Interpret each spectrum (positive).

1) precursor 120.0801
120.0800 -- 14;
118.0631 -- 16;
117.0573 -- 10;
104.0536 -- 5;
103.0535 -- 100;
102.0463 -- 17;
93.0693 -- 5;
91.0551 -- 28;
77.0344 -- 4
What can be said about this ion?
Composition C8H10N+; not identified further. Observed at 0.5 min.
Annotated peaks: 91.0551 C7H7+ | 93.0693 C7H9+ | 103.0535 C8H7+ | 120.0800 C8H10N+ (precursor)

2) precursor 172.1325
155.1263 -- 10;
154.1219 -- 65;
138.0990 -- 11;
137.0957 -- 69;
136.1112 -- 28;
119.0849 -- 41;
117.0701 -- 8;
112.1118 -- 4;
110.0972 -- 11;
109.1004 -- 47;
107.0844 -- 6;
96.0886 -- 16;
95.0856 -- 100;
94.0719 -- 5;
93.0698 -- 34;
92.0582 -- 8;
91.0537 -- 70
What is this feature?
[M+H]+, C9H17NO2, NCC1(CC(=O)O)CCCCC1, gabapentin [level 2]. Belongs to Organic acids and derivatives / Carboxylic acids and derivatives. Observed at 1.0 min.
Annotated peaks: 91.0537 C7H7+ | 93.0698 C7H9+ | 95.0856 C7H11+ | 109.1004 C8H13+ | 110.0972 C7H12N+ | 112.1118 C7H14N+ from *C1(CN)CCCCC1 | 119.0849 C9H11+ | 136.1112 C9H14N+ | 137.0957 C9H13O+ | 154.1219 C9H16NO+

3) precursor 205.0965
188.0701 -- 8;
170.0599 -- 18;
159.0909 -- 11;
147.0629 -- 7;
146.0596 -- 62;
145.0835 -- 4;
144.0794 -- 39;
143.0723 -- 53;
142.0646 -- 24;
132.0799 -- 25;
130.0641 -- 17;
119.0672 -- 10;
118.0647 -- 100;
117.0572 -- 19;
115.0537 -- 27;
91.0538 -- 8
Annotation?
C11H12N2O2, seen as [M+H]+. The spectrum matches Tryptophan, C(c1c[nH]c2ccccc12)C(N)C(=O)O (MSI level 2). (Organoheterocyclic compounds > Indoles and derivatives). Observed at 0.8 min.
Annotated peaks: 91.0538 C7H7+ | 115.0537 C9H7+ | 118.0647 C8H8N+ from *c1c[nH]c2ccccc12 | 130.0641 C9H8N+ indolylmethyl (quinolinium) | 132.0799 C9H10N+ from *Cc1c[nH]c2ccccc12 | 142.0646 C10H8N+ | 144.0794 C10H10N+ | 146.0596 C9H8NO+ | 159.0909 C10H11N2+ tryptophan immonium | 170.0599 C11H8NO+ | 188.0701 C11H10NO2+

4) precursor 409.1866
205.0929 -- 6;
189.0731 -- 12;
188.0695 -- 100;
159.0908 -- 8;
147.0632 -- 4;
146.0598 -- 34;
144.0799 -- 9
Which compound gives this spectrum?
Composition C22H25N4O4+; not identified further. Observed at 0.9 min.
Possible structures for C11H12N2O2 [2M+H]+ (probability): Tryptophan, NC(Cc1c[nH]c2ccccc12)C(=O)O 30% | none of these 70%
Annotated peaks: 144.0799 C10H10N+ | 146.0598 C9H8NO+ | 159.0908 C10H11N2+ | 188.0695 C11H10NO2+ | 205.0929 C6H13N4O4+

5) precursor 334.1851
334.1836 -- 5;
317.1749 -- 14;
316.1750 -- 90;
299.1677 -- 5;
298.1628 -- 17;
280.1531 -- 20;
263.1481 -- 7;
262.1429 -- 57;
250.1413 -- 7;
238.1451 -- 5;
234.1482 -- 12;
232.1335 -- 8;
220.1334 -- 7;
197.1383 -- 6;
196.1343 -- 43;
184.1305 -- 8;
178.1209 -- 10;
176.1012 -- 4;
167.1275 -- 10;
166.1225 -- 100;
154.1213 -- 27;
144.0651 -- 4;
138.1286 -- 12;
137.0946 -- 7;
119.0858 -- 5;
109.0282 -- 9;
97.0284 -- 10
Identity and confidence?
Ion C15H28NO7+, likely [M+H]+ of C15H27NO7; structure open. Observed at 1.0 min.
Annotated peaks: 97.0284 C5H5O2+ | 109.0282 C6H5O2+ | 119.0858 C9H11+ | 137.0946 C9H13O+ | 138.1286 C9H16N+ | 144.0651 C6H10NO3+ | 154.1213 C9H16NO+ | 166.1225 C10H16NO+ | 178.1209 C11H16NO+ | 196.1343 C11H18NO2+ | 220.1334 C13H18NO2+ | 232.1335 C14H18NO2+ | 234.1482 C14H20NO2+ | 238.1451 C13H20NO3+ | 262.1429 C15H20NO3+ | 280.1531 C15H22NO4+ | 298.1628 C15H24NO5+ | 316.1750 C15H26NO6+ | 334.1836 C15H28NO7+ (precursor)

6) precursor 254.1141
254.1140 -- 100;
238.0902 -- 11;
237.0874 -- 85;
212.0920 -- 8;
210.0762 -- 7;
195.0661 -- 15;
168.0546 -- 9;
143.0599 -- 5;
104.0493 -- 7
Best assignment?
Putatively Triamterene (C12H11N7, [M+H]+): Nc1nc(N)c2nc(-c3ccccc3)c(N)nc2n1. Compound class: Organoheterocyclic compounds / Pteridines and derivatives. Observed at 2.7 min.
Annotated peaks: 104.0493 C7H6N+ | 143.0599 C9H7N2+ | 168.0546 C10H6N3+ | 195.0661 C11H7N4+ | 210.0762 C11H8N5+ | 212.0920 C11H10N5+ | 237.0874 C12H9N6+ | 254.1140 C12H12N7+ (precursor)

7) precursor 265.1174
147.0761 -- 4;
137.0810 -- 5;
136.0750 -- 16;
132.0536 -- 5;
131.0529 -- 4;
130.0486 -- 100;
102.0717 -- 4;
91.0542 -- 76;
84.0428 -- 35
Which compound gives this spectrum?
[M+H]+, C13H16N2O4, NC(=O)CCC(NC(=O)Cc1ccccc1)C(=O)O, Phenylacetylglutamine [level 2]. Observed at 1.6 min.
Annotated peaks: 84.0428 C4H6NO+ | 91.0542 C7H7+ benzyl/tropylium | 130.0486 C5H8NO3+ from *C(CCC(N)=O)C(=O)O | 136.0750 C8H10NO+ from *NC(=O)Cc1ccccc1 | 147.0761 C5H11N2O3+ from *NC(CCC(N)=O)C(=O)O

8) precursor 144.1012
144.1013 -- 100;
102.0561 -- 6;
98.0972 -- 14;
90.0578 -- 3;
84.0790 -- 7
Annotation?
Composition C7H14NO2+; not identified further. Class: Carboxylic acids and derivatives. Observed at 0.3 min.
Annotated peaks: 84.0790 C5H10N+ | 98.0972 C6H12N+ | 102.0561 C4H8NO2+ | 144.1013 C7H14NO2+ (precursor)

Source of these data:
Species: Homo sapiens
Acquired on: maXis
Sample: material: plasma
Data set: S aureus infection biomarkers
Keywords: GNPS, Metabolomics, plasma, human
